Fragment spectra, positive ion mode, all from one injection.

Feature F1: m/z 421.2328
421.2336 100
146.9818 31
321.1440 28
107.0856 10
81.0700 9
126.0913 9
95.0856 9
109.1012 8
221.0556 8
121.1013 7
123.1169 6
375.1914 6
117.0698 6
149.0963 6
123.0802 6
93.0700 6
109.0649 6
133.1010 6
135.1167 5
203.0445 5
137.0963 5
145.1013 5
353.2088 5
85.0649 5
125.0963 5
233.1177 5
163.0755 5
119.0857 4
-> [M+Na]+ of C18H39O7P: Tri(butoxyethyl)phosphate, CCCCOCCOP(=O)(OCCOCCCC)OCCOCCCC. Class: Organic phosphoric acids and derivatives. Observed at 631 s.
Peaks: 81.0700 = C6H9+ | 85.0649 = C5H9O+ | 93.0700 = C7H9+ | 95.0856 = C7H11+ | 107.0856 = C8H11+ | 109.0649 = C7H9O+ | 109.1012 = C8H13+ | 117.0698 = C9H9+ | 119.0857 = C9H11+ | 121.1013 = C9H13+ | 123.0802 = C8H11O+ | 123.1169 = C9H15+ | 125.0963 = C8H13O+ | 133.1010 = C10H13+ | 135.1167 = C10H15+ | 137.0963 = C9H13O+ | 145.1013 = C11H13+ | 146.9818 = C2H5NaO4P+ | 149.0963 = C10H13O+ | 163.0755 = C10H11O2+ | 203.0445 = C6H13NaO4P+ | 221.0556 = C6H15NaO5P+ | 321.1440 = C12H27NaO6P+ | 353.2088 = C16H34O6P+ loss of C2H5NaO | 375.1914 = C16H33NaO6P+ loss of C2H6O | 421.2336 = C18H39NaO7P+ precursor
Chance of each structure for C18H39O7P [M+Na]+: Tri(butoxyethyl)phosphate, CCCCOCCOP(=O)(OCCOCCCC)OCCOCCCC: 1.00 | not listed: 0.00

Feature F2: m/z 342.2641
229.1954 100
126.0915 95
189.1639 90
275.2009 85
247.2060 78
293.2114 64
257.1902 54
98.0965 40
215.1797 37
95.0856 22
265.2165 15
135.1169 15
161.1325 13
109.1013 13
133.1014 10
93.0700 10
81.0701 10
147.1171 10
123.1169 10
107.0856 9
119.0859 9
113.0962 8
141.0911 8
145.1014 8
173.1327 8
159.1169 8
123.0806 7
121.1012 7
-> The ion is C19H36NO4+. Observed at 632 s.
Peaks: 81.0701 = C6H9+ | 93.0700 = C7H9+ | 95.0856 = C7H11+ | 107.0856 = C8H11+ | 109.1013 = C8H13+ | 113.0962 = C7H13O+ | 119.0859 = C9H11+ | 121.1012 = C9H13+ | 123.0806 = C8H11O+ | 123.1169 = C9H15+ | 133.1014 = C10H13+ | 135.1169 = C10H15+ | 141.0911 = C8H13O2+ | 145.1014 = C11H13+ | 147.1171 = C11H15+ | 159.1169 = C12H15+ | 161.1325 = C12H17+ | 173.1327 = C13H17+ | 215.1797 = C16H23+ | 229.1954 = C17H25+ | 247.2060 = C17H27O+ loss of C2H9NO3 | 257.1902 = C18H25O+ loss of CH11NO3 | 265.2165 = C17H29O2+ loss of C2H7NO2 | 275.2009 = C18H27O2+ loss of CH9NO2 | 293.2114 = C18H29O3+ loss of CH7NO

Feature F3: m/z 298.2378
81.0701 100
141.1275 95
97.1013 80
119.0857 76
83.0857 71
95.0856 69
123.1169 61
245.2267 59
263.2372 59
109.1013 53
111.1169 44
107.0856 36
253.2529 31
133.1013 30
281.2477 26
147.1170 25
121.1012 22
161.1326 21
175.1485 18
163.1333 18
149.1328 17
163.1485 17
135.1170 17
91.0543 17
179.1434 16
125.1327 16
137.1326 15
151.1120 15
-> The ion is C17H32NO3+. Observed at 632 s.
Peaks: 81.0701 = C6H9+ | 83.0857 = C6H11+ | 91.0543 = C7H7+ | 95.0856 = C7H11+ | 97.1013 = C7H13+ | 107.0856 = C8H11+ | 109.1013 = C8H13+ | 111.1169 = C8H15+ | 119.0857 = C9H11+ | 121.1012 = C9H13+ | 123.1169 = C9H15+ | 125.1327 = C9H17+ | 133.1013 = C10H13+ | 135.1170 = C10H15+ | 137.1326 = C10H17+ | 141.1275 = C9H17O+ | 147.1170 = C11H15+ | 149.1328 = C11H17+ | 151.1120 = C10H15O+ | 161.1326 = C12H17+ | 163.1333 = C8H19O3+ | 163.1485 = C12H19+ | 179.1434 = C12H19O+

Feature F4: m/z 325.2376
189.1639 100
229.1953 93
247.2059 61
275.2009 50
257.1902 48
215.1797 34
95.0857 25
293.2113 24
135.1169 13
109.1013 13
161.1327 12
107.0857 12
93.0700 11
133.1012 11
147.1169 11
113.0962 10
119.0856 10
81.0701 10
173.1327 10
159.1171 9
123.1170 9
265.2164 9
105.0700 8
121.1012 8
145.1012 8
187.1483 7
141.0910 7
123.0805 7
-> Likely formula C19H32O4 ([M+H]+, ion C19H33O4+). Observed at 632 s.
Peaks: 81.0701 = C6H9+ | 93.0700 = C7H9+ | 95.0857 = C7H11+ | 105.0700 = C8H9+ | 107.0857 = C8H11+ | 109.1013 = C8H13+ | 113.0962 = C7H13O+ | 119.0856 = C9H11+ | 121.1012 = C9H13+ | 123.0805 = C8H11O+ | 123.1170 = C9H15+ | 133.1012 = C10H13+ | 135.1169 = C10H15+ | 141.0910 = C8H13O2+ | 145.1012 = C11H13+ | 147.1169 = C11H15+ | 159.1171 = C12H15+ | 161.1327 = C12H17+ | 173.1327 = C13H17+ | 189.1639 = C14H21+ | 215.1797 = C16H23+ | 229.1953 = C17H25+ loss of C2H8O4 | 247.2059 = C17H27O+ loss of C2H6O3 | 257.1902 = C18H25O+ loss of CH8O3 | 265.2164 = C17H29O2+ loss of C2H4O2 | 275.2009 = C18H27O2+ loss of CH6O2 | 293.2113 = C18H29O3+ loss of CH4O

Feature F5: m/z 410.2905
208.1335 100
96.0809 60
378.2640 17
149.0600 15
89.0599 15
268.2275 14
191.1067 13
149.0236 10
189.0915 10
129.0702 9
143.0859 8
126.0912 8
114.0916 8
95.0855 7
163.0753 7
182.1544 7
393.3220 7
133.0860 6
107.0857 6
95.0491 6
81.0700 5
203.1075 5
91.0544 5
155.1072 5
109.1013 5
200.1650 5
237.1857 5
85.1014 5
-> Tentative composition C23H40NO5+. Observed at 634 s.
Peaks: 81.0700 = C6H9+ | 85.1014 = C6H13+ | 91.0544 = C7H7+ | 95.0491 = C6H7O+ | 95.0855 = C7H11+ | 96.0809 = C6H10N+ | 107.0857 = C8H11+ | 109.1013 = C8H13+ | 114.0916 = C6H12NO+ | 126.0912 = C7H12NO+ | 129.0702 = C10H9+ | 143.0859 = C11H11+ | 149.0236 = C8H5O3+ | 149.0600 = C9H9O2+ | 155.1072 = C9H15O2+ | 163.0753 = C10H11O2+ | 182.1544 = C11H20NO+ | 189.0915 = C12H13O2+ | 191.1067 = C12H15O2+ | 200.1650 = C11H22NO2+ | 203.1075 = C13H15O2+ | 208.1335 = C12H18NO2+ | 237.1857 = C15H25O2+ | 268.2275 = C16H30NO2+ | 378.2640 = C22H36NO4+ loss of CH4O

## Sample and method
Source given for the study: environmental samples
Acquired on: Q Exactive
This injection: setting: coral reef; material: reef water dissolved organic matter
Dataset: Moorea2021 Diel PearlJam Recharge
Keywords: Coral reefs, DOM
MassIVE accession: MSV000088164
